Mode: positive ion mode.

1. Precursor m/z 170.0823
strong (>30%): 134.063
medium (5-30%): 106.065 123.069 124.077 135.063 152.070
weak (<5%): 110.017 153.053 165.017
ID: Level 2: pyridoxine | C8H11NO3 | [M+H]+ | Cc1ncc(CO)c(CO)c1O. RT 22 s.
Fragment ions: 106.065: C7H8N+ (loss of CH2O2 + H2O) | 124.077: C7H10NO+ (loss of CH2O2) | 152.070: C8H10NO2+ (loss of H2O)

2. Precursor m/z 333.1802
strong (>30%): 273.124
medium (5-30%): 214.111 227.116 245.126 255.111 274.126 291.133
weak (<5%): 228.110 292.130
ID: C18H25N2O4+; most likely C18H24N2O4 as [M+H]+. No structure assigned. RT 184 s.
Fragment ions: 255.111: C15H15N2O2+ (loss of C3H10O2) | 273.124: C15H17N2O3+ (loss of C3H8O) | 291.133: C15H19N2O4+ (loss of C3H6)

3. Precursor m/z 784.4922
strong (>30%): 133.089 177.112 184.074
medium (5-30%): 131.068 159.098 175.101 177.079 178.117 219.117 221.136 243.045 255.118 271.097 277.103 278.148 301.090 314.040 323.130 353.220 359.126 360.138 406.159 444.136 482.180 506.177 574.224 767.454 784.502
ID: The ion is best explained as C45H71NO8P+. RT 212 s.
Fragment ions: 219.117: C17H15+ | 255.118: C20H15+ | 323.130: C20H19O4+

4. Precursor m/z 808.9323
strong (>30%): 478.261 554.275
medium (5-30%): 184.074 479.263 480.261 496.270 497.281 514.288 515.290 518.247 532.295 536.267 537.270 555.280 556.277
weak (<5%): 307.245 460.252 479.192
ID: No annotation. RT 237 s.

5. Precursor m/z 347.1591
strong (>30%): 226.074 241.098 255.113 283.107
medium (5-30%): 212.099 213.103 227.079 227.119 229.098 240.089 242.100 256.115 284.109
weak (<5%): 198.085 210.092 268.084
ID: C18H23N2O5+; most likely C18H22N2O5 as [M+H]+. No structure assigned. RT 249 s.
Fragment ions: 210.092: C14H12NO+ | 213.103: C13H13N2O+ | 227.119: C14H15N2O+ | 229.098: C13H13N2O2+ | 241.098: C14H13N2O2+ | 255.113: C15H15N2O2+ (loss of C3H8O3) | 283.107: C16H15N2O3+ (loss of C2H8O2)

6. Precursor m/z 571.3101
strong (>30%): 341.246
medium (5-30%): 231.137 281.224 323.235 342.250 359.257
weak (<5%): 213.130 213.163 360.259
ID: Level 3: related to the [M+H]+ ion of Cholic acid glucuronide, CC(CCC(=O)O)C1CCC2C3C(O)CC4CC(OC5OC(C(=O)O)C(O)C(O)C5O)CCC4(C)C3CC(O)C12C, with -CH2 (-14.0157 Da). So [M+H]+ of C29H46O11. Suggests one CH2 fewer (demethylated form or lower homolog). RT 255 s.
Fragment ions: 213.130: C15H17O+ | 213.163: C16H21+ | 231.137: C15H19O2+ | 341.246: C23H33O2+ | 359.257: C23H35O3+

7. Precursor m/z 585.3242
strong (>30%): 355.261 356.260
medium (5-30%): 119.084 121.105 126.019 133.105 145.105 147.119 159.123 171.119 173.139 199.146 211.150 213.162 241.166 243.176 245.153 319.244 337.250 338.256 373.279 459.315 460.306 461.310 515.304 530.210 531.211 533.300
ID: The ion is C30H49O11+. Likely class: Steroids and steroid derivatives. RT 271 s.
Fragment ions: 211.150: C16H19+ | 243.176: C17H23O+ | 245.153: C16H21O2+ | 319.244: C24H31+ | 355.261: C24H35O2+ | 459.315: C28H43O5+ | 461.310: C24H45O8+ | 533.300: C26H45O11+ (loss of C4H4)
Possible structures for C30H48O11 [M+H]+ (probability): Cholic acid glucuronide, CC(CCC(=O)O)C1CCC2C3C(O)CC4CC(OC5OC(C(=O)O)C(O)C(O)C5O)CCC4(C)C3CC(O)C12C, p=0.15 | choloyl-24-O-(beta-glucuronate), CC(CCC(=O)OC1OC(C(=O)O)C(O)C(O)C1O)C1CCC2C3C(O)CC4CC(O)CCC4(C)C3CC(O)C12C, p=0.10 | hyocholoyl-24-O-(beta-glucuronate), CC(CCC(=O)OC1OC(C(=O)O)C(O)C(O)C1O)C1CCC2C3C(O)C(O)C4CC(O)CCC4(C)C3CCC12C, p=0.04 | other, p=0.71

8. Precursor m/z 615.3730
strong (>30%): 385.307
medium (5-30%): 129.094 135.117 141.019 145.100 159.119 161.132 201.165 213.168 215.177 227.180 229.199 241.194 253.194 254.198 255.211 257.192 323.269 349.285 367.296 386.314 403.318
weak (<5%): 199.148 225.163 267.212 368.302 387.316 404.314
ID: C32H55O11+; most likely C32H54O11 as [M+H]+. No structure assigned. RT 272 s.
Fragment ions: 135.117: C10H15+ | 141.019: C6H5O4+ | 145.100: C11H13+ | 161.132: C12H17+ | 199.148: C15H19+ | 201.165: C15H21+ | 227.180: C17H23+ | 241.194: C18H25+ | 253.194: C19H25+ | 255.211: C19H27+ | 257.192: C18H25O+ | 267.212: C20H27+ | 385.307: C26H41O2+ | 403.318: C26H43O3+

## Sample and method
Source given for the study: animalia
Instrument: maXis
Preparation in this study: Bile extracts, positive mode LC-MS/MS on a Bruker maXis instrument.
Material: bile
Method: positive mode LC-MS/MS, maXis
Title: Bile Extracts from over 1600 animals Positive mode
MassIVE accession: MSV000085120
